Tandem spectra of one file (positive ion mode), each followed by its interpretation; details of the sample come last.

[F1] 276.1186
84.0438;22(C4H6NO+ (C6H12N2O5 lost)) 130.0491;100(C5H8NO3+ (C5H10N2O3 lost)) 130.0955;2 147.0754;14(C5H11N2O3+ (C5H7NO3 lost)) 168.0623;4 196.0612;5(C9H10NO4+ (CH8N2O2 lost)) 215.1247;4 216.1356;8 258.2068;3 259.0906;3(C10H15N2O6+ (NH3 lost))
Annotation?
[M+H]+ of gamma-Glutamylglutamine (C10H17N3O6); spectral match. NC(=O)CCC(NC(=O)CCC(N)C(=O)O)C(=O)O The spectrum does not separate it from Glu-Gln (NC(=O)CCC(NC(=O)C(N)CCC(=O)O)C(=O)O). Elutes at 3143 s.

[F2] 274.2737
41.0390;4(C3H5+) 45.0455;4 57.0326;3(C3H5O+) 70.0646;3(C4H8N+) 71.0859;3(C5H11+) 88.0753;11(C4H10NO+ (C12H26O lost)) 106.0859;4(C4H12NO2+ (C12H24 lost)) 164.0492;2 256.2587;11 274.2729;100(C16H36NO2+ precursor)
What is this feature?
Composition C16H36NO2+; not identified further. Elutes at 3169 s.
Ranked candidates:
  Palmitic acid, CCCCCCCCCCCCCCCC(=O)O as [M+NH4]+, p=30%
  Lauryldiethanolamine, CCCCCCCCCCCCN(CCO)CCO as [M+H]+, p=25%
  other, p=45%

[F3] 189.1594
56.0499;7(C3H6N+ (C6H15NO2 lost)) 60.0817;29 67.0543;13(C5H7+ (C4H14N2O2 lost)) 81.0689;8 84.0811;100(C5H10N+ (C4H11NO2 lost)) 102.0899;6 130.0847;16 144.1132;7 144.1363;13 172.0598;7
Identity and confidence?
[M+H]+, C9H20N2O2, C[N+](C)(C)CCCCC(N)C(=O)[O-], Nepsilon,nepsilon,nepsilon-trimethyllysine [level 2]. Elutes at 2542 s.

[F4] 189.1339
56.0490;6(C3H6N+ (C4H11N3O2 lost)) 60.0555;15 67.0429;3 84.0809;100(C5H10N+ (C2H7N3O2 lost)) 85.0701;7 86.0961;22(C5H12N+ (C2H5N3O2 lost)) 91.0533;5 130.0856;15(C6H12NO2+ (CH5N3 lost)) 144.1130;27(C6H14N3O+ (CH3NO lost)) 172.1046;5
Identity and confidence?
Level 2: Homoarginine | C7H16N4O2 | [M+H]+ | N=C(N)NCCCCC(N)C(=O)O. Elutes at 2607 s.

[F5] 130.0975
41.0388;39(C3H5+ (C2H7N3O lost)) 43.0294;10 43.0545;25(C3H7+ (C2H5N3O lost)) 57.0712;11 60.0558;19 70.0645;45(C4H8N+ (CH4N2O lost)) 71.0496;100(C4H7O+ (CH5N3 lost)) 72.0505;3 84.0805;23
What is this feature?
C5H12N3O+; most likely C5H11N3O as [M+H]+. No structure assigned. Elutes at 2682 s.
Ranked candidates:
  4-guanidinobutanal, N=C(N)NCCCC=O as [M+H]+, p=34%
  1-(diaminomethylidene)pyrrolidin-1-ium-2-ol, NC(N)=[N+]1CCCC1O as [M+H]+, p=11%
  other, p=55%

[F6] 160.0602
42.0338;15(C2H4N+ (C4H6O4 lost)) 43.0547;22(C3H7+ (C3H3NO4 lost)) 45.0337;18(C2H5O+ (C4H5NO3 lost)) 55.0411;26 56.0502;74(C3H6N+ (C3H4O4 lost)) 58.0290;47(C2H4NO+ (C4H6O3 lost)) 60.0453;89 74.0607;68(C3H8NO+ (C3H2O3 lost)) 86.0605;100(C4H8NO+ (C2H2O3 lost)) 102.0523;19
What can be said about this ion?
Composition C6H10NO4+; not identified further. Elutes at 3134 s.

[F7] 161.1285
42.0333;4(C2H4N+ (C5H13NO2 lost)) 56.0503;12(C3H6N+ (C4H11NO2 lost)) 67.0553;4 84.0809;100(C5H10N+ (C2H7NO2 lost)) 94.0599;2 98.0967;18(C6H12N+ (CH5NO2 lost)) 102.0907;2 116.1057;6 130.0859;3 144.1030;2
What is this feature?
Composition C7H17N2O2+; not identified further. Elutes at 2565 s.

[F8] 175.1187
60.0557;41 70.0653;100(C4H8N+ (C2H7N3O2 lost)) 71.0490;3(C4H7O+ (C2H8N4O lost)) 72.0808;4(C4H10N+ (C2H5N3O2 lost)) 88.0755;4 116.0709;10(C5H10NO2+ (CH5N3 lost)) 130.0969;16(C5H12N3O+ (CH3NO lost)) 141.0639;6 158.0915;5(C6H12N3O2+ (NH3 lost)) 175.1195;3(C6H15N4O2+ precursor)
Best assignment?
[M+H]+, C6H14N4O2, N=C(N)NCCCC(N)C(=O)O, Arginine [level 2]. Elutes at 2675 s.

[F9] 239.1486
45.0341;100(C2H5O+ (C8H18O5 lost)) 73.0674;17 73.0848;3 89.0598;72(C4H9O2+ (C6H14O4 lost)) 89.0953;2 95.0840;4 127.1098;3 133.0996;10 147.0863;5
Best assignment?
C10H23O6+; most likely C10H22O6 as [M+H]+. No structure assigned. Elutes at 3250 s.
Ranked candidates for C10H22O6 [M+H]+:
  pentaethylene glycol, OCCOCCOCCOCCOCCO, p=30%
  other, p=70%

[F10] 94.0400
40.0186;39(C2H2N+ (C2H2N2 lost)) 43.0297;11 52.0173;22(C3H2N+ (CH2N2 lost)) 67.0294;100(C3H3N2+ (HCN lost)) 94.0398;75(C4H4N3+ precursor)
Annotation?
C4H4N3+; most likely C4H3N3 as [M+H]+. No structure assigned. Elutes at 2788 s.
Ranked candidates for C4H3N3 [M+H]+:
  1H-imidazole-5-carbonitrile, N#Cc1cnc[nH]1, p=8%
  2-(aminomethylidene)propanedinitrile, N#CC(C#N)=CN, p=7%
  other, p=85%

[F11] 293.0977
60.0438;4(C2H6NO+) 74.0610;14 86.0596;18(C4H8NO+) 88.0396;16(C3H6NO2+) 114.0540;18(C5H8NO2+ (C5H9NO6 lost)) 132.0653;100(C5H10NO3+ (C5H7NO5 lost)) 134.0445;4 160.0597;100(C6H10NO4+ (C4H7NO4 lost)) 188.0768;5 293.0978;5(C10H17N2O8+ precursor)
What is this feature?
Level 2: EDTA | C10H16N2O8 | [M+H]+ | O=C(O)CN(CCN(CC(=O)O)CC(=O)O)CC(=O)O. Elutes at 3133 s.

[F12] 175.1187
60.0563;14 70.0651;100(C4H8N+ (C2H7N3O2 lost)) 72.0801;3(C4H10N+ (C2H5N3O2 lost)) 97.0754;5(C5H9N2+ (CH6N2O2 lost)) 98.9836;3 112.0858;3(C5H10N3+ (CH5NO2 lost)) 116.0688;12 130.0483;3 130.0967;8(C5H12N3O+ (CH3NO lost)) 158.0925;4(C6H12N3O2+ (NH3 lost))
Which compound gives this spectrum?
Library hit: Arginine; C6H14N4O2; [M+H]+; N=C(N)NCCCC(N)C(=O)O. Elutes at 2708 s.

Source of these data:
Organism or sample type: Homo sapiens
Mass spectrometer: 6545 Q-TOF LC/MS
Run details: dose: 2 uL injection
Project: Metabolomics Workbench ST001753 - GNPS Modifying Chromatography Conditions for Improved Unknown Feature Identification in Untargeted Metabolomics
